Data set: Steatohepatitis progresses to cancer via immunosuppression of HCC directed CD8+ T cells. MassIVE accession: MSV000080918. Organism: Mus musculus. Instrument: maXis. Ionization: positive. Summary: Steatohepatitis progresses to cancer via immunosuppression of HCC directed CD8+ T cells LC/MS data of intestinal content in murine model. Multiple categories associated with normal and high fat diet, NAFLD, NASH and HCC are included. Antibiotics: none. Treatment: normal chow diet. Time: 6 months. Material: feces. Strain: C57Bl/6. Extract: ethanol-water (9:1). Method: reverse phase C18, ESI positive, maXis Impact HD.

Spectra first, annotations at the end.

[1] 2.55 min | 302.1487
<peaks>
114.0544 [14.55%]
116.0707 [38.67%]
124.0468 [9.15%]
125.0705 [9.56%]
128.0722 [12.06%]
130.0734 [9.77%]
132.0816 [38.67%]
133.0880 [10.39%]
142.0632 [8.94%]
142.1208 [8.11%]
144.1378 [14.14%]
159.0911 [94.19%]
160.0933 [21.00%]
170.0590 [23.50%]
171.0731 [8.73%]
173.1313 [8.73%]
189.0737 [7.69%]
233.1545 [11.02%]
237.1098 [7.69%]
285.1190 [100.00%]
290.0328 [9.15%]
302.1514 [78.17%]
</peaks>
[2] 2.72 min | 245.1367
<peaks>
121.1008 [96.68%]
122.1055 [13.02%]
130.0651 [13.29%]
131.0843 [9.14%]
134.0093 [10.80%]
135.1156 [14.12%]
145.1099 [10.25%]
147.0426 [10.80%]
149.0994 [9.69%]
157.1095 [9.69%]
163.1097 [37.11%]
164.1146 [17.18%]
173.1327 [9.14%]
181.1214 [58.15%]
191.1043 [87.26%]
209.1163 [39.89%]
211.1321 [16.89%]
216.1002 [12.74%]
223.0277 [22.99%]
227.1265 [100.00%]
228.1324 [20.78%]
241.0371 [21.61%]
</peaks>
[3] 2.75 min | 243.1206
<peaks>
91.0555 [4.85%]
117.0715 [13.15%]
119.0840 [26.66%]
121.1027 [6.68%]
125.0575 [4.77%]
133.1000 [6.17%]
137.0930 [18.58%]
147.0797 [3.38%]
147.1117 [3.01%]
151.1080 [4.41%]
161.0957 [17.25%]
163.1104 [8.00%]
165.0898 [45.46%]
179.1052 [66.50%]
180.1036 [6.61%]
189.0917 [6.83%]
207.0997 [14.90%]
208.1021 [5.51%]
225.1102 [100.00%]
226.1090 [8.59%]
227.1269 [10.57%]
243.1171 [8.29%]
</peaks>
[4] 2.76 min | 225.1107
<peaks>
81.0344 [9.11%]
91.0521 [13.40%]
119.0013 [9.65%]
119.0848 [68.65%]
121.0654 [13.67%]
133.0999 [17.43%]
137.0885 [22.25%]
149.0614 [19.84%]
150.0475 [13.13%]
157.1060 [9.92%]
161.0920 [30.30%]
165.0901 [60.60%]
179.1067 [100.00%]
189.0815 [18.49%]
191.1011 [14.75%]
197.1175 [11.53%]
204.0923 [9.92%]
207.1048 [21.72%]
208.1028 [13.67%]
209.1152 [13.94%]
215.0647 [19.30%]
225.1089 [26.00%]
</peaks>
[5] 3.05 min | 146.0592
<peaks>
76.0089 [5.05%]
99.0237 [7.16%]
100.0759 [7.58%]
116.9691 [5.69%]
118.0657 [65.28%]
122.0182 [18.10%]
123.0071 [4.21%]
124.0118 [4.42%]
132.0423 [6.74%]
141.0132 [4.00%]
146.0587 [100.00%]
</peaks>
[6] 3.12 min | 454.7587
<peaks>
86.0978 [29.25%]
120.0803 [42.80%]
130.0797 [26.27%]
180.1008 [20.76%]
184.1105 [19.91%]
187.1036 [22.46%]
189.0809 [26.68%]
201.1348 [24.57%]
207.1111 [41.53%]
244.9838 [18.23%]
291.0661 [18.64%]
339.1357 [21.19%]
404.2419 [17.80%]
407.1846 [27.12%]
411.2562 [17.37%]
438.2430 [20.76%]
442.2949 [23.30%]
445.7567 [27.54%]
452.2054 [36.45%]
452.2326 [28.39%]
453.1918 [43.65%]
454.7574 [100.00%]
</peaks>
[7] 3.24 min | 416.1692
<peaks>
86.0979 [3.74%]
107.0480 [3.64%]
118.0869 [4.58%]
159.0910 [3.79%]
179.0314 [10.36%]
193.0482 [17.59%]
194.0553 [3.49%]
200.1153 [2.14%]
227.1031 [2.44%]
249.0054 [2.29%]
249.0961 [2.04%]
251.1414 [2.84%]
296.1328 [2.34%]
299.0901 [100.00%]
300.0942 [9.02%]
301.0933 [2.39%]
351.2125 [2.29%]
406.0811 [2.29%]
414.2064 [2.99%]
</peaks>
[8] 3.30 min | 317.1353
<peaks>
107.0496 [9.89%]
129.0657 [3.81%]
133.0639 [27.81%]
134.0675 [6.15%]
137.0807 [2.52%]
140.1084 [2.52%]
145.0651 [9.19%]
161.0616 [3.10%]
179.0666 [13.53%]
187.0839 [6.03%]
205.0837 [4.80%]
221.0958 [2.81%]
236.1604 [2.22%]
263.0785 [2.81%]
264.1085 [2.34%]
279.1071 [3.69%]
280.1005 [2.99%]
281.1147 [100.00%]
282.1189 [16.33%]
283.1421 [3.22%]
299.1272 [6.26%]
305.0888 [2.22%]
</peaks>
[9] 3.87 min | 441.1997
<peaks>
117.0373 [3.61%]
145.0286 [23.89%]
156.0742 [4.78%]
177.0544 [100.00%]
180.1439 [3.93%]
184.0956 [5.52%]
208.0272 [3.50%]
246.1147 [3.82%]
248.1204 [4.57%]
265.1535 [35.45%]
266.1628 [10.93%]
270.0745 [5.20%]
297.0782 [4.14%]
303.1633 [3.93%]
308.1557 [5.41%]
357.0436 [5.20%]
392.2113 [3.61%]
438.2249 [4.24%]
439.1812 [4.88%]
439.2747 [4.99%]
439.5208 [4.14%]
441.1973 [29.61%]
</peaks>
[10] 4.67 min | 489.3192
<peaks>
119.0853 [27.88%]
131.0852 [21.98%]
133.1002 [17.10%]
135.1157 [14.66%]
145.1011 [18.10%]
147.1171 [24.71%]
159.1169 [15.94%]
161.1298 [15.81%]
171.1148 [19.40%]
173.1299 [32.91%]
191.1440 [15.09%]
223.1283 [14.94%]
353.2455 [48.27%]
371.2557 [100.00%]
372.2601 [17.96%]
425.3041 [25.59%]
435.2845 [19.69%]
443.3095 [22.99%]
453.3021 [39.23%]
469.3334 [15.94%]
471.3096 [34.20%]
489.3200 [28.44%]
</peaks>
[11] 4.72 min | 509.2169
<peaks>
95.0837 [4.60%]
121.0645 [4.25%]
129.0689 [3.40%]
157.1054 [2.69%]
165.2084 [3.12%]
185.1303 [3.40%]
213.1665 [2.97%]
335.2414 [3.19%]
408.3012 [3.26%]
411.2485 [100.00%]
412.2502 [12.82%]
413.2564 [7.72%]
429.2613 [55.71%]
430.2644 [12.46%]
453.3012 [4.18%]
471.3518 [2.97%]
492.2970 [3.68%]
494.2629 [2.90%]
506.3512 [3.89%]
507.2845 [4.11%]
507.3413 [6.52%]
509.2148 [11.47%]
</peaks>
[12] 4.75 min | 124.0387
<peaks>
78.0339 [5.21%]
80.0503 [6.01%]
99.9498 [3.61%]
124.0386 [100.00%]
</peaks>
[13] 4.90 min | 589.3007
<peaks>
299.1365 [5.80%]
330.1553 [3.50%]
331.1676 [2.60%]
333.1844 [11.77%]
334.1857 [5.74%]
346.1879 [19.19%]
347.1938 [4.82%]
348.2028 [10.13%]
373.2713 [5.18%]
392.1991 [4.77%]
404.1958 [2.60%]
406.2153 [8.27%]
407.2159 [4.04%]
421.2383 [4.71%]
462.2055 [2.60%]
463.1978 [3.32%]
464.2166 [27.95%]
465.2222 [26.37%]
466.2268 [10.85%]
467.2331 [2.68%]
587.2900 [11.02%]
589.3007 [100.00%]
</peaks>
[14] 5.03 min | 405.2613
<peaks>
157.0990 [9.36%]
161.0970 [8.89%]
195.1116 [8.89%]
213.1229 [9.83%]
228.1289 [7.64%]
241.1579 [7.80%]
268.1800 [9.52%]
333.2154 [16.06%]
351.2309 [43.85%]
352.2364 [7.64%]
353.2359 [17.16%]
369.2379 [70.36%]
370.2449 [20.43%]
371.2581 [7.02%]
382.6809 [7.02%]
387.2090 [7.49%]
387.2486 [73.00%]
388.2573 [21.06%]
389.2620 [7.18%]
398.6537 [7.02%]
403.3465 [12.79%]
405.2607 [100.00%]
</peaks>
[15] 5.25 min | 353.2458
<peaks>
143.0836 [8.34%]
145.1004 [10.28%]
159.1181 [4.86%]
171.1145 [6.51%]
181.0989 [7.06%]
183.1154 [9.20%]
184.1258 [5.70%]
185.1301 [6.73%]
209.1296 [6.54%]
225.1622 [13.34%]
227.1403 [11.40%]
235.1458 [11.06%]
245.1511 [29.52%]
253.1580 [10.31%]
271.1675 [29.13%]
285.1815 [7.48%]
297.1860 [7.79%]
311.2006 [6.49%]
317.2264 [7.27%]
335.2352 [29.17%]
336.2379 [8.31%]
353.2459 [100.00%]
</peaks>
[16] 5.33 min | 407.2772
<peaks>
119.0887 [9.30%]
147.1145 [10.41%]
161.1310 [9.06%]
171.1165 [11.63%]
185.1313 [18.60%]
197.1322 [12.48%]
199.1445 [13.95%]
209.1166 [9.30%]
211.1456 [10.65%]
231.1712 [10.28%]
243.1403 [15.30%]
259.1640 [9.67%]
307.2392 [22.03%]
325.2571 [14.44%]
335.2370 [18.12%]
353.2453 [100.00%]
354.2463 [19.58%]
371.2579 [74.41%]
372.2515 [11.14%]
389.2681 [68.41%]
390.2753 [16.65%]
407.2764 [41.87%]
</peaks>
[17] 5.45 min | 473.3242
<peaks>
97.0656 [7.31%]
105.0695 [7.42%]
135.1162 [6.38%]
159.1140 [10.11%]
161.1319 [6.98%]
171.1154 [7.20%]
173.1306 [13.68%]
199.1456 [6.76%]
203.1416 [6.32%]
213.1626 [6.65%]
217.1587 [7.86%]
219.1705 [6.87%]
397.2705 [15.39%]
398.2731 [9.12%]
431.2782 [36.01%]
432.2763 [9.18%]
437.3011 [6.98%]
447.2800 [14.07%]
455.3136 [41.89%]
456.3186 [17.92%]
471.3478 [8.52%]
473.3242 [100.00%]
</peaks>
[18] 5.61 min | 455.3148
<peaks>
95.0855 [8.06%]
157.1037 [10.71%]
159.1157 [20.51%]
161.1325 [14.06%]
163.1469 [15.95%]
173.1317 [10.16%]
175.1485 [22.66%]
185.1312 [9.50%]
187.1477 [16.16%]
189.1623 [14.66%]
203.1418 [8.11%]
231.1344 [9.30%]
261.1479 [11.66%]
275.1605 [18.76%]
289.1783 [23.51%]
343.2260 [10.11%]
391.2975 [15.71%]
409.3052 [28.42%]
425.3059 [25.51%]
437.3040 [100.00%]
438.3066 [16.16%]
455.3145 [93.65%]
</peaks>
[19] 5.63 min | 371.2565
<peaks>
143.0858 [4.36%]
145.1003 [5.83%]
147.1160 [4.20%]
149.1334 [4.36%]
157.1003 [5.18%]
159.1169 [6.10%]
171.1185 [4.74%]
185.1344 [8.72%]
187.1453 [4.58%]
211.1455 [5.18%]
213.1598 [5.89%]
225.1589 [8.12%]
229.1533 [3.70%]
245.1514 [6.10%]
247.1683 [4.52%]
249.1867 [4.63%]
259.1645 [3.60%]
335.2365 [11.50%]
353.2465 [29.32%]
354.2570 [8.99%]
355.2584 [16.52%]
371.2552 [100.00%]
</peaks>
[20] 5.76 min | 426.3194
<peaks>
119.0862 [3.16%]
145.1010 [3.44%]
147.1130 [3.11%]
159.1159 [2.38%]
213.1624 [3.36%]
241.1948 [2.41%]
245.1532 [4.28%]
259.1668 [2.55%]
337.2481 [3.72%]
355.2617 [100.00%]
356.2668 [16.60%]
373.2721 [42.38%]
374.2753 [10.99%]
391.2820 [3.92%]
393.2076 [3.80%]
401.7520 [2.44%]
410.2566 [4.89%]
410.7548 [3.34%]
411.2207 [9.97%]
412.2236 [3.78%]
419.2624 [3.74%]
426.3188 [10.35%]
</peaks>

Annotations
1 (302.1487): Peaks explained: 285.1190 C16H17N2O3+, 170.0590 C11H8NO+, 159.0911 C10H11N2+, 132.0816 C9H10N+, 116.0707 C5H10NO2+, 114.0544 C5H8NO2+. trp-pro, NC(Cc1c[nH]c2ccccc12)C(=O)N1CCCC1C(=O)O or a close isomer (C16H19N3O3, [M+H]+). Likely class: Carboxylic acids and derivatives. (p = 0.98).
Candidates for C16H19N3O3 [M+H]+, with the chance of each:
  98% trp-pro, NC(Cc1c[nH]c2ccccc12)C(=O)N1CCCC1C(=O)O
  2% something else
2 (245.1367): Composition C12H21O5+; not identified further.
3 (243.1206): Fragment formulas: 225.1102 C12H17O4+, 179.1052 C11H15O2+, 165.0898 C10H13O2+. C12H19O5+; most likely C12H18O5 as [M+H]+. No structure assigned. (p = 0.97).
Candidates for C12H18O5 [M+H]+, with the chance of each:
  10% O=C(O)CCC12CCCCC1(O)OC(=O)CC2
  9% O=C(O)CCC1(CCC(=O)O)CCCCC1=O
  7% O=C(O)CCCCC1C(=O)CCC1CC(=O)O (in silico)
  5% CC1CCC(CC(=O)O)C(CCC(=O)O)C1=O
  4% 3-[3-(2-carboxyethyl)-2-oxocyclohexyl]propanoic acid, O=C(O)CCC1CCCC(CCC(=O)O)C1=O
  65% something else
4 (225.1107): Main product ions: 179.1067 C11H15O2+, 165.0901 C10H13O2+, 133.0999 C10H13+, 119.0848 C9H11+. Composition C12H17O4+; not identified further. (p = 0.95)
5 (146.0592): Composition C9H8NO+; not identified further.
6 (454.7587): Not annotated.
7 (416.1692): Composition C22H26NO7+; not identified further.
8 (317.1353): C18H21O5+; most likely C18H20O5 as [M+H]+. No structure assigned.
9 (441.1997): Peaks explained: 265.1535 C14H21N2O3+, 177.0544 C10H9O3+, 145.0286 C9H5O2+. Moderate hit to Diferuloyl putrescine, COc1cc(C=CC(=O)NCCCCNC(=O)C=Cc2ccc(O)c(OC)c2)ccc1O; C24H28N2O6 as [M+H]+. The formula is firmer than the structure.
10 (489.3192): Composition C29H45O6+; not identified further.
11 (509.2169): C24H38NaO8S+; most likely C24H38O8S as [M+Na]+. No structure assigned. Likely class: Steroids and steroid derivatives.
Candidates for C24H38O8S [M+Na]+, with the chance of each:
  13% CC(CCC(=O)O)C1CCC2C3C(O)CC4CC(OS(=O)(=O)O)CCC4(C)C3CC(=O)C12C (in silico)
  13% CC(CCC(=O)O)C1CCC2C3C(OS(=O)(=O)O)CC4CC(=O)CCC4(C)C3CC(O)C12C
  3% CC(CCC(=O)O)C1CCC2C3C(=O)CC4CC(O)CCC4(C)C3CC(OS(=O)(=O)O)C12C (in silico)
  71% something else
12 (124.0387): C6H6NO2+; most likely C6H5NO2 as [M+H]+. No structure assigned.
Candidates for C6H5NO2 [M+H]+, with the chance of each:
  48% nicotinic acid, O=C(O)c1cccnc1
  15% Picolinic acid, O=C(O)c1ccccn1
  11% Isonicotinic acid, O=C(O)c1ccncc1
  26% something else
13 (589.3007): Assigned ions: 465.2222 C28H33O6+, 346.1879 C22H24N3O+. C33H41N4O6+; most likely C33H40N4O6 as [M+H]+. No structure assigned. (p = 0.95).
Candidates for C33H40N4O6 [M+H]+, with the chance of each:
  11% CC=C1C(=Cc2[nH]c(C=C3N=C(CC4NC(=O)C(CC)=C4C)C(C)=C3CCC(=O)O)c(CCC(=O)O)c2C)NC(=O)C1C (in silico)
  89% something else
14 (405.2613): Assigned ions: 387.2486 C24H35O4+, 369.2379 C24H33O3+. C24H37O5+; most likely C24H36O5 as [M+H]+. No structure assigned. (p = 0.79).
Candidates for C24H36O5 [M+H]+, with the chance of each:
  7% 3alpha-Hydroxy-1,7-dioxo-5beta-cholan-24-oic Acid, CC(CCC(=O)O)C1CCC2C3C(=O)CC4CC(O)CC(=O)C4(C)C3CCC12C
  4% 2beta,3beta-Dihydroxy-6-oxo-5alpha-chol-7-en-24-oic acid, CC(CCC(=O)O)C1CCC2C3=CC(=O)C4CC(O)C(O)CC4(C)C3CCC21C
  4% 3alpha,12alpha-Dihydroxy-6-oxo-5beta-chol-7-en-24-oic Acid, CC(CCC(=O)O)C1CCC2C3=CC(=O)C4CC(O)CCC4(C)C3CC(O)C21C
  85% something else
15 (353.2458): Fragment formulas: 335.2352 C24H31O+, 271.1675 C18H23O2+, 245.1511 C16H21O2+, 225.1622 C17H21+. Composition C24H33O2+; not identified further. (p = 1.00)
16 (407.2772): [M+H]+ of C24H38O5. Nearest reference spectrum 3-alpha-7-beta-12-keto, C1(C(C)CCC(=O)O)CCC2C3C(O)CC4CC(O)CCC4(C)C3CC(=O)C12C; the fit is partial, so an isomer is as likely.
17 (473.3242): Fragments: 455.3136 C29H43O4+, 431.2782 C26H39O5+, 397.2705 C26H37O3+. Composition C29H45O5+; not identified further. (p = 1.00)
18 (455.3148): Composition C29H43O4+; not identified further.
19 (371.2565): Assigned ions: 353.2465 C24H33O2+, 335.2365 C24H31O+, 245.1514 C16H21O2+, 159.1169 C12H15+, 157.1003 C12H13+, 145.1003 C11H13+. Composition C24H35O3+; not identified further. Possibly formed in the source. (p = 0.99)
20 (426.3194): Peaks explained: 373.2721 C24H37O3+, 355.2617 C24H35O2+. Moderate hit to cholic acid, CC(CCC(=O)O)C1CCC2C3C(O)CC4CC(O)CCC4(C)C3CC(O)C12C; C24H40O5 as [M+NH4]+. The formula is firmer than the structure.
